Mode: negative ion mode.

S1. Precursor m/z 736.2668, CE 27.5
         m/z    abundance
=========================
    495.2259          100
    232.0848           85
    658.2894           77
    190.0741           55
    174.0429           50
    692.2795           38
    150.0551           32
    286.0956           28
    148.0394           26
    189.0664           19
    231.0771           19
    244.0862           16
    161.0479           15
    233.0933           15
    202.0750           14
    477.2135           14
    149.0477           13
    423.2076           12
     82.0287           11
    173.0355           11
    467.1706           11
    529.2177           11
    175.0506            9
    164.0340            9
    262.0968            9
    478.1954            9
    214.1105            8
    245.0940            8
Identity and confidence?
C35H40FN7O8P- fits the precursor and fragments; [M-H]- of C35H41FN7O8P. Structure not assigned.
Assigned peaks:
692.2795: C34H40FN7O6P- (loss of CO2)

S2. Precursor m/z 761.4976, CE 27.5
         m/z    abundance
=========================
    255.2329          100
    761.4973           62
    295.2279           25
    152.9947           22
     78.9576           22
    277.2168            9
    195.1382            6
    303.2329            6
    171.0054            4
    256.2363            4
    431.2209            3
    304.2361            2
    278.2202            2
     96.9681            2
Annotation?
C40H74O11P-; most likely C40H75O11P as [M-H]-. No structure assigned. Class: Glycerophospholipids.
Assigned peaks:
255.2329: C16H31O2-
295.2279: C18H31O3-
303.2329: C20H31O2-
761.4973: C40H74O11P- precursor

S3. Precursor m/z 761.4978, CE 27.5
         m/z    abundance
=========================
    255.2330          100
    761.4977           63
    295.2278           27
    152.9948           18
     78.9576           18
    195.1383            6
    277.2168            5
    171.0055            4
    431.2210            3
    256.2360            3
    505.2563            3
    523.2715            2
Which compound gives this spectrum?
C40H74O11P-; most likely C40H75O11P as [M-H]-. No structure assigned.
Assigned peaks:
255.2330: C16H31O2-
295.2278: C18H31O3-
761.4977: C40H74O11P- precursor

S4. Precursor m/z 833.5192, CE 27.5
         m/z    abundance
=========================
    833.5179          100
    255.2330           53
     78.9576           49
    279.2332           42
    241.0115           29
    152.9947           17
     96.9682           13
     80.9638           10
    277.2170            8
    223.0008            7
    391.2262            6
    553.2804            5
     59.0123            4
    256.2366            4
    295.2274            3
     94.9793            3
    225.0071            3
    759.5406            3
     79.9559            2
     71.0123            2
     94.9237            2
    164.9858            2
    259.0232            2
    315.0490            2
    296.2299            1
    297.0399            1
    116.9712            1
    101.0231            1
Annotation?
[M-H]- of PI 16:0_18:2, C43H79O13P (rule-based lipid annotation).
Assigned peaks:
223.0008: C6H8O7P-
241.0115: C6H10O8P-
255.2330: C16H31O2-
277.2170: C18H29O2-
279.2332: C18H31O2-
391.2262: C19H36O6P-
553.2804: C25H46O11P-
833.5179: C43H78O13P- precursor

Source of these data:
Study organism: Physcomitrium patens
Mass spectrometer: Q Exactive
Data set: Reference metabolome of Physcomitrium patens, several tissues, redundant spectra removed
